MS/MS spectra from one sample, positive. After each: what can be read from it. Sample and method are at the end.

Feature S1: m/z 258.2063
strong (>30%): 226.1802 [C13H24NO2+ (loss of CH4O)] 198.1853 [C12H24NO+ (loss of C2H4O2)]
medium (5-30%): 130.1590 [C8H20N+ (loss of C6H8O3)] 129.0546 [C6H9O3+ (loss of C8H19N)] 101.0595 [C5H9O2+ (loss of C9H19NO)] 227.1835
weak (<5%): 170.1176 [C9H16NO2+ (loss of C5H12O)] 199.1888
Call: Likely formula C14H27NO3 ([M+H]+, ion C14H28NO3+). Class: Fatty Acyls. RT = 941 s.
Ranked candidates for C14H27NO3 [M+H]+: CCCCN(CCCC)C(=O)CCCC(=O)OC (in silico): 0.19; something else: 0.81

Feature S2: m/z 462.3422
strong (>30%): 104.1068 [C5H14NO+] 462.3423 [C24H48NO7+ precursor]
medium (5-30%): 132.1019 [C6H14NO2+]
weak (<5%): 86.0963 [C5H12N+]
Call: The ion is C24H48NO7+. RT = 977 s

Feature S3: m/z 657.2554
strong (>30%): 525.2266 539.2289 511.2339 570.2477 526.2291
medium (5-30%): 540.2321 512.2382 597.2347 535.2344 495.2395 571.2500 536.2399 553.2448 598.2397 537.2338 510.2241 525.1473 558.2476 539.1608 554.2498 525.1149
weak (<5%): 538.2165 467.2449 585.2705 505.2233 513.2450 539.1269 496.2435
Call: Unknown. RT = 963 s

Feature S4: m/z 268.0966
strong (>30%): 268.0976 [C16H14NO3+ precursor]
medium (5-30%): 212.1077 [C14H14NO+ (loss of C2O2)]
weak (<5%): 240.1027 [C15H14NO2+ (loss of CO)] 213.1109 184.1127 [C13H14N+ (loss of C3O3)]
Call: The ion is C16H14NO3+. Class: Coumarins and derivatives. RT = 936 s.
Ranked candidates for C16H15NO4 [M+H-H2O]+: Coumarin 343, O=C(O)c1cc2cc3c4c(c2oc1=O)CCCN4CCC3: 0.30; something else: 0.70

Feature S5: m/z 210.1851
strong (>30%): 210.1851 [C13H24NO+ precursor] 128.1069 [C7H14NO+ (loss of C6H10)]
medium (5-30%): 83.0853 [C6H11+ (loss of C7H13NO)]
Call: Likely formula C13H23NO ([M+H]+, ion C13H24NO+). RT = 975 s.
Ranked candidates for C13H23NO [M+H]+: N,N-dicyclohexylformamide, O=CN(C1CCCCC1)C1CCCCC1: 0.40; N-cyclohexylcyclohexanecarboxamide, O=C(NC1CCCCC1)C1CCCCC1: 0.07; something else: 0.53

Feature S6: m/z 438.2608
strong (>30%): 297.2425 [C18H33O3+ (loss of C2H8NO4P)] 379.1930
medium (5-30%): 423.1865 393.2145 149.1323 [C11H17+] 378.1878 266.2481 [C17H32NO+ (loss of C3H9O6P)] 109.1011 [C8H13+] 93.0696 [C7H9+] 365.1786 432.0016 422.1753 97.9619
Call: [M+H]+ of LPE 15:1, C20H40NO7P (rule-based lipid annotation). RT = 996 s

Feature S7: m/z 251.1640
strong (>30%): 219.1380 [C14H19O2+ (loss of CH4O)] 173.1326 [C13H17+ (loss of C2H6O3)]
medium (5-30%): 191.1432 [C13H19O+ (loss of C2H4O2)] 145.1013 [C11H13+ (loss of C4H10O3)] 131.0855 [C10H11+ (loss of C5H12O3)]
weak (<5%): 251.1625 [C15H23O3+ precursor]
Call: The ion is C15H23O3+. RT = 943 s

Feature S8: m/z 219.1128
strong (>30%): 219.1130 [C12H15N2O2+ precursor] 187.0868 [C11H11N2O+ (loss of CH4O)]
medium (5-30%): 204.0896 [C11H12N2O2+•] 205.1098 173.1201 158.0966 [C11H12N+ (loss of CH3NO2)] 131.0730 [C9H9N+•] 177.0661 [C9H9N2O2+ (loss of C3H6)]
weak (<5%): 202.1101 188.0904
Call: Likely formula C12H14N2O2 ([M+H]+, ion C12H15N2O2+). RT = 994 s.
Ranked candidates for C12H14N2O2 [M+H]+: 2,2,4-trimethyl-6-nitro-1H-quinoline, CC1=CC(C)(C)Nc2ccc([N+](=O)[O-])cc21: 0.31; 2,2,4-trimethyl-7-nitro-1H-quinoline, CC1=CC(C)(C)Nc2cc([N+](=O)[O-])ccc21: 0.21; 1,3,3-trimethyl-2-methylidene-5-nitroindole, C=C1N(C)c2ccc([N+](=O)[O-])cc2C1(C)C: 0.06; something else: 0.42

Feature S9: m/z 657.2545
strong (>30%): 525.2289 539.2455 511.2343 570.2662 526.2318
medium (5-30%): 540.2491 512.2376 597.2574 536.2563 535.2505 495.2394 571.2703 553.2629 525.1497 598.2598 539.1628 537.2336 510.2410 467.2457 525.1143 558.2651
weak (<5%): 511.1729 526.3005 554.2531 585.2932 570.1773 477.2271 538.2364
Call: No annotation. RT = 963 s

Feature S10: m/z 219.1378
strong (>30%): 173.1325 [C13H17+ (loss of CH2O2)] 219.1378 [C14H19O2+ precursor]
medium (5-30%): 145.1012 [C11H13+ (loss of C3H6O2)] 131.0855 [C10H11+ (loss of C4H8O2)] 191.1431 [C13H19O+ (loss of CO)]
weak (<5%): 119.0855 [C9H11+ (loss of C5H8O2)] 147.1169 177.0911 133.1012 158.1091
Call: The ion is C14H19O2+. RT = 944 s

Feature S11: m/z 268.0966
strong (>30%): 268.0970 [C16H14NO3+ precursor]
medium (5-30%): 212.1071 [C14H14NO+ (loss of C2O2)]
weak (<5%): 240.1019 [C15H14NO2+ (loss of CO)] 184.1118 [C13H14N+ (loss of C3O3)] 208.1694
Call: The ion is C16H14NO3+. Class: Coumarins and derivatives. RT = 946 s.
Ranked candidates: Coumarin 343, O=C(O)c1cc2cc3c4c(c2oc1=O)CCCN4CCC3 as [M+H-H2O]+: 0.30; Cc1cc(=O)oc2c1c(=O)n1c3c(cccc23)CCC1 as [M+H]+: 0.04; something else: 0.66

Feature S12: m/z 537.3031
strong (>30%): 519.2925 [C27H44NaO8+ (loss of H2O)] 429.2610 [C24H38NaO5+ (loss of C3H8O4)]
medium (5-30%): 537.3028 [C27H46NaO9+ precursor] 520.2958 321.2028 [C17H30NaO4+] 393.1882 [C19H30NaO7+ (loss of C8H16O2)] 303.1944 [C19H27O3+] 309.1308 [C14H22NaO6+] 385.2709 [C23H38NaO3+ (loss of C4H8O6)] 447.2712 [C24H40NaO6+ (loss of C3H6O3)] 519.2288 411.1995 [C19H32NaO8+ (loss of C8H14O)] 430.2646
weak (<5%): 239.0891 [C10H16NaO5+] 519.1956 303.1588 321.1692 [C18H25O5+] 433.2198 [C22H34NaO7+ (loss of C5H12O2)] 394.1918 322.2063 251.1615
Call: Likely formula C27H46O9 ([M+Na]+, ion C27H46NaO9+). RT = 988 s

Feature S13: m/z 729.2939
strong (>30%): 281.0997 [C12H18NaO6+] 367.1364 [C16H24NaO8+] 195.0628 [C8H12NaO4+]
medium (5-30%): 453.1734 [C20H30NaO10+] 299.1104 [C12H20NaO7+] 385.1469 [C16H26NaO9+] 213.0733 [C8H14NaO5+] 471.1834 [C20H32NaO11+] 539.2097 [C24H36NaO12+ (loss of C8H14O5)]
weak (<5%): 368.1390 557.2193 282.1033
Call: Likely formula C32H50O17 ([M+Na]+, ion C32H50NaO17+). Class: Carboxylic acids and derivatives. RT = 954 s.
Ranked candidates for C32H50O17 [M+Na]+: CC(O)CC(=O)OC(C)CC(=O)OC(C)CC(=O)OC(C)CC(=O)OC(C)CC(=O)OC(C)CC(=O)OC(C)CC(=O)OC(C)CC(=O)O (in silico): 0.23; something else: 0.77

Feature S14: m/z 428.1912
strong (>30%): 73.0645 [C4H9O+] 145.0858 [C7H13O3+]
medium (5-30%): 307.1173 [C16H19O6+ (loss of C4H11NO3)] 221.0807 [C12H13O4+] 249.0755 [C13H13O5+ (loss of C7H17NO4)] 87.0438 [C4H7O2+] 267.0868 [C13H15O6+ (loss of C7H15NO3)] 149.0232 [C8H5O3+] 163.0387 [C9H7O3+] 189.0546 [C11H9O3+]
weak (<5%): 311.1149
Call: Likely formula C20H26O9 ([M+NH4]+, ion C20H30NO9+). RT = 934 s

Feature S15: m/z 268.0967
strong (>30%): 268.0973 [C16H14NO3+ precursor]
medium (5-30%): 212.1074 [C14H14NO+ (loss of C2O2)]
weak (<5%): 240.1024 [C15H14NO2+ (loss of CO)] 213.1108 184.1124 [C13H14N+ (loss of C3O3)]
Call: The ion is C16H14NO3+. Class: Coumarins and derivatives. RT = 935 s.
Ranked candidates for C16H15NO4 [M+H-H2O]+: Coumarin 343, O=C(O)c1cc2cc3c4c(c2oc1=O)CCCN4CCC3: 0.30; something else: 0.70

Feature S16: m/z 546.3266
strong (>30%): 117.0546 [C5H9O3+] 245.1537 [C16H21O2+] 289.1801 [C18H25O3+]
medium (5-30%): 227.1429 [C16H19O+] 161.0960 [C11H13O+] 143.1070 [C8H15O2+] 189.0914 [C12H13O2+] 97.1007 [C7H13+] 121.0648 [C8H9O+] 59.0490 [C3H7O+] 187.1120 [C13H15O+] 161.0808 [C7H13O4+] 511.3033
weak (<5%): 165.0917 [C10H13O2+] 212.1201 135.0801 205.1227 89.0598 271.1682 185.0970 147.0801
Call: Likely formula C27H44O10 ([M+NH4]+, ion C27H48NO10+). RT = 928 s

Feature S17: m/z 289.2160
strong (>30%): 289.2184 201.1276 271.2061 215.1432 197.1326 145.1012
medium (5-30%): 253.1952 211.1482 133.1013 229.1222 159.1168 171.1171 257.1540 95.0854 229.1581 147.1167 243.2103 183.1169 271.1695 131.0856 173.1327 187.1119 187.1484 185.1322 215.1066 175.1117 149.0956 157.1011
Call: No annotation. RT = 988 s

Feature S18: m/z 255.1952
strong (>30%): 181.1222 [C11H17O2+ (loss of C4H10O)] 199.1327 [C11H19O3+ (loss of C4H8)]
medium (5-30%): 209.1897 [C14H25O+ (loss of CH2O2)] 125.0595 [C7H9O2+ (loss of C8H18O)] 208.9916 143.0701 [C7H11O3+ (loss of C8H16)]
weak (<5%): 180.9965 153.1273 [C10H17O+ (loss of C5H10O2)] 57.0697
Call: The ion is C15H27O3+. RT = 966 s

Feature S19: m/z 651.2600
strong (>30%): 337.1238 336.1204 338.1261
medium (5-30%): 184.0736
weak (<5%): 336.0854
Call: Not annotated. RT = 942 s

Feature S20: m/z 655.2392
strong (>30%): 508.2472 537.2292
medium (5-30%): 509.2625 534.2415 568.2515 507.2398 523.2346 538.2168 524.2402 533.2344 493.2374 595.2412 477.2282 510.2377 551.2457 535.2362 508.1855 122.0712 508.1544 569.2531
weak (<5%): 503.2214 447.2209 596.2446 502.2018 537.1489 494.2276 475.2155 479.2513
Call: Unassigned. RT = 984 s

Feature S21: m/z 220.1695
strong (>30%): 136.0757 [C8H10NO+ (loss of C6H12)]
medium (5-30%): 94.0650 [C6H8N+ (loss of C8H14O)] 220.1693 [C14H22NO+ precursor]
Call: Likely formula C14H21NO ([M+H]+, ion C14H22NO+). RT = 984 s

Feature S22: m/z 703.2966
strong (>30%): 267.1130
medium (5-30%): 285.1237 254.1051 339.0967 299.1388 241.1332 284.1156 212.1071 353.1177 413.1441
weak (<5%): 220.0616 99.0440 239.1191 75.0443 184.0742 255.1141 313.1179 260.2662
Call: Unassigned. RT = 971 s

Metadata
Source given for the study: environmental samples
Acquired on: Q Exactive
Study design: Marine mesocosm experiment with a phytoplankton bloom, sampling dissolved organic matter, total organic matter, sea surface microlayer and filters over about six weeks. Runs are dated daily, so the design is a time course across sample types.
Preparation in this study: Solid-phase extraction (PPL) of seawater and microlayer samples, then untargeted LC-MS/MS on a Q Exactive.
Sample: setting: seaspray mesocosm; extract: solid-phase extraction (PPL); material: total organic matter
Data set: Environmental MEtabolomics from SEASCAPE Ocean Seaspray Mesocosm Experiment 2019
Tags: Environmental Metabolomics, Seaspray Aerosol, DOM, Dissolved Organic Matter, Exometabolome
